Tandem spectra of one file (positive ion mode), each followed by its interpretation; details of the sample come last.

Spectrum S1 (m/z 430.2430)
strong (>30%): 159.065 [C7H11O4+] 216.123 [C10H18NO4+]
medium (5-30%): 81.070 [C6H9+] 84.081 [C5H10N+] 99.044 [C5H7O2+] 102.092 [C5H12NO+] 115.039 [C5H7O3+] 123.117 [C9H15+] 430.243 [C21H36NO8+ (precursor)]
weak (<5%): 57.070 67.055 87.044 95.086 133.049 176.091 [C7H14NO4+] 242.138 [C12H20NO4+]
Which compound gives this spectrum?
Ion formula C21H36NO8+; adduct and structure open. Class: Carboxylic acids and derivatives. Eluted at 1.9 min.

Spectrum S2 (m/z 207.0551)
strong (>30%): 179.060 [C12H7N2+ loss of CO]
medium (5-30%): 197.071 207.055 [C13H7N2O+ (precursor)]
weak (<5%): 69.913 117.057
What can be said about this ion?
[M+H-H2O]+ of C13H8N2O2: phenazine-1-carboxylic acid, O=C(O)c1cccc2nc3ccccc3nc12. Eluted at 2.2 min.
Structure candidates for C13H8N2O2 [M+H-H2O]+, most likely first: phenazine-1-carboxylic acid, O=C(O)c1cccc2nc3ccccc3nc12, p=0.96 | other, p=0.04

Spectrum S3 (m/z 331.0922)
strong (>30%): 249.066 [C15H9N2O2+ loss of CH6O4] 253.061 [C14H9N2O3+ loss of C2H6O3] 277.061 [C16H9N2O3+ loss of 3 H2O] 295.070 313.078
medium (5-30%): 70.037 89.021 140.051 [C10H6N+] 149.074 170.886 197.124 265.062 267.075 [C12H13NO6+•] 271.071 [C14H11N2O4+ loss of C2H4O2] 283.072 [C15H11N2O4+ loss of CH4O2] 303.324 331.093 [C16H15N2O6+ (precursor)]
Which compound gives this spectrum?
Likely formula C16H14N2O6 ([M+H]+, ion C16H15N2O6+). Eluted at 2.1 min.

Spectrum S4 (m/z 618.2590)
strong (>30%): 70.066 [C4H8N+] 217.133 [C13H17N2O+]
medium (5-30%): 116.070 [C5H10NO2+] 120.082 [C8H10N+] 127.057 [C7H11S+] 167.081 [C8H11N2O2+] 195.076 245.129 [C14H17N2O2+] 259.074 303.333
weak (<5%): 69.919 69.963 124.038 157.972 [C4NO6+] 162.828 172.193 211.924 264.133 328.128 356.123 372.324
Best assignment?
Likely formula C29H39N5O8S ([M+H]+, ion C29H40N5O8S+). Class: Polypeptides. Eluted at 2.3 min.
Structure candidates for C29H39N5O8S [M+H]+, most likely first: CS(=O)CCC(NC(=O)C1CCC(=O)N1)C(=O)N1CCCC1C(=O)NC(Cc1ccccc1)C(=O)N1CCCC1C(=O)O (in silico), p=0.15 | other, p=0.85

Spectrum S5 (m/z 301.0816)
strong (>30%): 265.060 [C15H9N2O3+ loss of 2 H2O] 283.071 [C15H11N2O4+ loss of H2O]
medium (5-30%): 181.076 [C12H9N2+] 209.070 [C13H9N2O+ loss of C2H4O4] 237.066 [C14H9N2O2+ loss of CH2O2 + H2O] 255.076 [C14H11N2O3+ loss of CH2O2] 301.082 [C15H13N2O5+ (precursor)]
weak (<5%): 87.994 224.058 227.080 239.046 [C13H7N2O3+ loss of C2H6O2] 252.052 253.060
Best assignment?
Likely formula C15H12N2O5 ([M+H]+, ion C15H13N2O5+). Eluted at 2.3 min.

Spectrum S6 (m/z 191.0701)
strong (>30%): 119.049 [C8H7O+ loss of C3H4O2] 147.044 [C9H7O2+ loss of C2H4O]
medium (5-30%): 57.071 90.948 91.054 [C7H7+] 103.054 [C8H7+ loss of C3H4O3] 116.966 117.070 [C9H9+ loss of C2H2O3] 119.085 [C9H11+ loss of C2O3] 129.034 [C9H5O+ loss of C2H6O2] 129.070 [C10H9+ loss of CH2O3] 139.982 145.064 [C10H9O+ loss of CH2O2] 167.977 173.059 [C11H9O2+ loss of H2O] 191.069 [C11H11O3+ (precursor)]
weak (<5%): 52.980 95.049
Identity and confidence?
Ion formula C11H11O3+; adduct and structure open. Eluted at 2.5 min.

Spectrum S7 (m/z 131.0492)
strong (>30%): 103.054 [C8H7+ loss of CO] 131.049 [C9H7O+ (precursor)]
medium (5-30%): 71.930 89.940 107.951 125.961
weak (<5%): 53.039 72.938 80.049 85.076 89.934 90.948 91.054 95.049 105.045 128.939
Annotation?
Ion formula C9H7O+; adduct and structure open. Eluted at 2.2 min.

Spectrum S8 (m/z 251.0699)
strong (>30%): 209.060 [C14H9O2+ loss of C2H2O] 251.070 [C16H11O3+ (precursor)]
medium (5-30%): 110.856 153.070 [C12H9+ loss of C4H2O3] 155.085 165.069 [C13H9+ loss of C3H2O3] 167.085 [C13H11+ loss of C3O3] 181.064 183.081 195.080 [C14H11O+ loss of C2O2] 223.075 [C15H11O2+ loss of CO]
weak (<5%): 50.902 62.048 65.061
Which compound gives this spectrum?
Ion formula C16H11O3+; adduct and structure open. Eluted at 2.4 min.

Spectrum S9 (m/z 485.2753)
strong (>30%): 132.081 [C9H10N+] 201.138 [C13H17N2+] 229.133 [C14H17N2O+]
medium (5-30%): 70.066 [C4H8N+] 84.081 [C5H10N+] 241.154 [C12H21N2O3+] 257.128 [C15H17N2O2+]
weak (<5%): 105.070 220.135 229.107 240.888 256.817 388.219
Annotation?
Ion formula C26H37N4O5+; adduct and structure open. Eluted at 2.5 min.

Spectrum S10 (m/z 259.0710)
strong (>30%): 183.055 [C11H7N2O+ loss of C2H4O3] 185.071 [C11H9N2O+ loss of C2H2O3] 213.066 [C12H9N2O2+ loss of CH2O2] 241.060 [C13H9N2O3+ loss of H2O]
medium (5-30%): 155.060 [C10H7N2+] 227.045 [C12H7N2O3+ loss of CH4O] 259.071 [C13H11N2O4+ (precursor)]
weak (<5%): 153.044 157.076 [C10H9N2+] 167.060 169.076 171.055 199.050 219.000
Best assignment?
Likely formula C13H10N2O4 ([M+H]+, ion C13H11N2O4+). Eluted at 2.5 min.
Structure candidates for C13H10N2O4 [M+H]+, most likely first: 2-(3-methoxycarbonyl-2-pyridinyl)pyridine-3-carboxylic acid, COC(=O)c1cccnc1-c1ncccc1C(=O)O (in silico), p=0.09 | O=C(O)c1cc2c([nH]c3ccccc32)c(C(O)O)n1 (in silico), p=0.04 | other, p=0.87

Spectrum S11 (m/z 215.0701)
strong (>30%): 169.065 [C12H9O+ loss of CH2O2]
medium (5-30%): 74.097 83.086 97.102 116.053 131.048 [C9H7O+ loss of C4H4O2] 131.086 [C10H11+ loss of C3O3] 141.069 [C11H9+ loss of C2H2O3] 145.065 [C10H9O+ loss of C3H2O2] 159.044 [C10H7O2+ loss of C3H4O] 187.075 [C12H11O2+ loss of CO] 187.122 197.060 [C13H9O2+ loss of H2O] 215.070 [C13H11O3+ (precursor)]
weak (<5%): 55.018 [C3H3O+] 85.910 117.070 129.070 153.070 155.049 [C11H7O+ loss of C2H4O2] 157.914 169.100
Annotation?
Ion formula C13H11O3+; adduct and structure open. Eluted at 2.4 min.

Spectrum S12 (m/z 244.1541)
strong (>30%): 102.055 [C4H8NO2+]
medium (5-30%): 55.055 [C4H7+] 74.024 [C2H4NO2+] 74.061 [C3H8NO+] 83.086 [C6H11+] 97.101 [C7H13+] 125.096 [C8H13O+]
weak (<5%): 55.019 56.050 67.055 69.034 69.070 79.055 81.070 84.045 107.085
What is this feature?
Ion formula C12H22NO4+; adduct and structure open. Eluted at 2.4 min.

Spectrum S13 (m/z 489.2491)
strong (>30%): 70.066 [C4H8N+] 245.128 [C14H17N2O2+]
medium (5-30%): 120.081 [C8H10N+] 154.073 217.134 [C13H17N2O+]
weak (<5%): 81.099 131.049 172.112 224.991 225.013 245.151 245.157
Annotation?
Ion formula C28H33N4O4+; adduct and structure open. Class: Carboxylic acids and derivatives. Eluted at 1.9 min.

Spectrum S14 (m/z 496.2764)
strong (>30%): 70.066 [C4H8N+]
medium (5-30%): 115.940 183.149 [C10H19N2O+] 224.052 [C5H10N3O7+] 228.133 253.926 266.113 [C12H16N3O4+] 351.202
Annotation?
Likely formula C23H37N5O7 ([M+H]+, ion C23H38N5O7+). Class: Polypeptides. Eluted at 2.1 min.
Structure candidates for C23H37N5O7 [M+H]+, most likely first: CCC(C)C(NC(=O)C1CCCN1C(=O)CNC(=O)C1CCC(=O)N1)C(=O)NC(C(=O)O)C(C)C (in silico), p=0.08 | CC(C)CC(NC(=O)C1CCCN1C(=O)CNC(=O)C1CCC(=O)N1)C(=O)NC(C(=O)O)C(C)C (in silico), p=0.06 | other, p=0.86

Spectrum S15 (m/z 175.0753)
strong (>30%): 91.055 [C7H7+ loss of C4H4O2] 129.070 [C10H9+ loss of CH2O2] 131.049 [C9H7O+ loss of C2H4O] 131.085 [C10H11+ loss of CO2]
medium (5-30%): 103.054 [C8H7+ loss of C3H4O2] 115.054 [C9H7+ loss of C2H4O2] 118.065 130.066 133.028 [C8H5O2+ loss of C3H6] 133.065 [C9H9O+ loss of C2H2O] 147.044 [C9H7O2+ loss of C2H4] 147.081 [C10H11O+ loss of CO] 157.065 [C11H9O+ loss of H2O] 157.077 175.076 [C11H11O2+ (precursor)]
weak (<5%): 70.051 112.003 116.062 119.086 [C9H11+ loss of C2O2] 121.063 128.062 130.032 133.084 143.057 152.063 158.060 160.108 161.069
Best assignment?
Ion formula C11H11O2+; adduct and structure open. Eluted at 2.1 min.

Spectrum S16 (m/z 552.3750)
strong (>30%): 70.066 [C4H8N+] 86.097 [C5H12N+] 183.149 [C10H19N2O+] 211.144 [C11H19N2O2+] 229.154 [C11H21N2O3+]
medium (5-30%): 324.228 [C17H30N3O3+]
weak (<5%): 98.060 126.055 211.167 306.217 342.237 552.372 [C28H50N5O6+ (precursor)]
Best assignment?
Likely formula C28H49N5O6 ([M+H]+, ion C28H50N5O6+). Eluted at 2.6 min.
Structure candidates for C28H49N5O6 [M+H]+, most likely first: CC(C)CC(N)C(=O)N1CCCC1C(=O)NC(CC(C)C)C(=O)N1CCCC1C(=O)NC(CC(C)C)C(=O)O, p=0.22 | CCC(C)C(N)C(=O)N1CCCC1C(=O)NC(C(=O)N1CCCC1C(=O)NC(C(=O)O)C(C)CC)C(C)CC (in silico), p=0.14 | other, p=0.64

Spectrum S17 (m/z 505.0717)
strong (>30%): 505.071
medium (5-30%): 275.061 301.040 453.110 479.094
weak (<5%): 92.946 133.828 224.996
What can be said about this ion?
Not annotated. Eluted at 2.6 min.

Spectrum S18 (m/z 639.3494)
strong (>30%): 132.081 [C9H10N+] 201.138 [C13H17N2+] 229.133 [C14H17N2O+] 257.128 [C15H17N2O2+]
medium (5-30%): 70.066 [C4H8N+] 84.081 [C5H10N+] 167.082 [C8H11N2O2+] 223.233 229.155 [C11H21N2O3+] 298.174 395.229 [C19H31N4O5+] 411.200 [C17H27N6O6+] 639.340
weak (<5%): 106.070 139.087 [C7H11N2O+] 303.325 349.223 455.341 464.713 475.049
What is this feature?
Likely formula C33H46N6O7 ([M+H]+, ion C33H47N6O7+). Eluted at 2.5 min.

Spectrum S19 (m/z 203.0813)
strong (>30%): 185.071 [C11H9N2O+ loss of H2O] 203.081 [C11H11N2O2+ (precursor)]
medium (5-30%): 157.076 [C10H9N2+ loss of CH2O2] 158.084 [C10H10N2+•] 159.092 [C10H11N2+ loss of CO2] 185.132
weak (<5%): 129.070 [C10H9+ loss of CH2N2O2] 146.063
Which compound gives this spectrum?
Likely formula C11H10N2O2 ([M+H]+, ion C11H11N2O2+). Eluted at 2.2 min.
Structure candidates for C11H10N2O2 [M+H]+, most likely first: Vasicinone, O=c1c2ccccc2nc2n1CCC2O, p=0.37 | other, p=0.63

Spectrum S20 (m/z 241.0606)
strong (>30%): 223.050 [C13H7N2O2+ loss of H2O] 241.061 [C13H9N2O3+ (precursor)]
medium (5-30%): 153.070 [C12H9+ loss of CN2O3] 155.049 [C11H7O+ loss of C2H2N2O2] 179.060 [C12H7N2+ loss of CH2O3] 181.101 197.059 199.075
weak (<5%): 129.070 [C10H9+] 143.085 166.078 167.060 [C11H7N2+ loss of C2H2O3] 167.085 171.081 171.117 178.952 181.065 183.081 185.072 [C11H9N2O+ loss of C2O2] 185.859 191.173 195.056 195.081 195.117 199.112 213.066 [C12H9N2O2+ loss of CO] 213.090 223.072
What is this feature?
Likely formula C13H8N2O3 ([M+H]+, ion C13H9N2O3+). Eluted at 2.4 min.
Structure candidates for C13H8N2O3 [M+H]+, most likely first: 6-hydroxyphenazine-1-carboxylic acid, O=C(O)c1cccc2nc3c(O)cccc3nc12, p=0.07 | 2-Hydroxyphenanzine-1-Carboxylic acid, O=C(O)c1c(O)ccc2nc3ccccc3nc12, p=0.05 | other, p=0.88

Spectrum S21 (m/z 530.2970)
strong (>30%): 70.066 [C4H8N+] 127.087 [C6H11N2O+] 155.081 [C7H11N2O2+] 229.154 [C11H21N2O3+]
medium (5-30%): 120.081 [C8H10N+]
weak (<5%): 477.809
Identity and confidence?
Likely formula C27H39N5O6 ([M+H]+, ion C27H40N5O6+). Class: Polypeptides. Eluted at 2.3 min.
Structure candidates for C27H39N5O6 [M+H]+, most likely first: CCC(C)C(NC(=O)C1CCCN1C(=O)C(Cc1ccccc1)NC(=O)C1CCCN1C(=O)CN)C(=O)O, p=0.49 | CC(C)CC(NC(=O)C1CCCN1C(=O)C(Cc1ccccc1)NC(=O)C1CCCN1C(=O)CN)C(=O)O, p=0.21 | other, p=0.30

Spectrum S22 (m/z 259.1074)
strong (>30%): 199.086 [C12H11N2O+ loss of C2H4O2]
medium (5-30%): 169.076 [C11H9N2+ loss of C3H6O3] 183.055 [C11H7N2O+ loss of C3H8O2] 184.063 [C11H8N2O+•] 185.071 [C11H9N2O+ loss of C3H6O2] 213.066 [C12H9N2O2+ loss of C2H6O] 227.045 241.060 259.108 [C14H15N2O3+ (precursor)]
weak (<5%): 131.050 131.085 146.060 159.055 [C9H7N2O+] 171.092 199.053 199.108 210.159 224.996
Which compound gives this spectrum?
Ion formula C14H15N2O3+; adduct and structure open. Eluted at 2.6 min.

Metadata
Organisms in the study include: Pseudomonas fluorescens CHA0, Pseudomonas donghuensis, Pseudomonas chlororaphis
MS platform: Q Exactive HF
Study design: Three plant-growth-promoting Pseudomonas strains and their Tn5 mutants were extracted with dichloromethane and profiled by LC-MS/MS. The design compares mutants with wild types to identify metabolites controlled by the GacS/GacA two-component system.
Preparation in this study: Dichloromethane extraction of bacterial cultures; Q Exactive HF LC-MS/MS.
Extract: dichloromethane
Study: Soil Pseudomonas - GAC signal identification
Tags: pseudomonas, two component system, biocontrol, antifungal
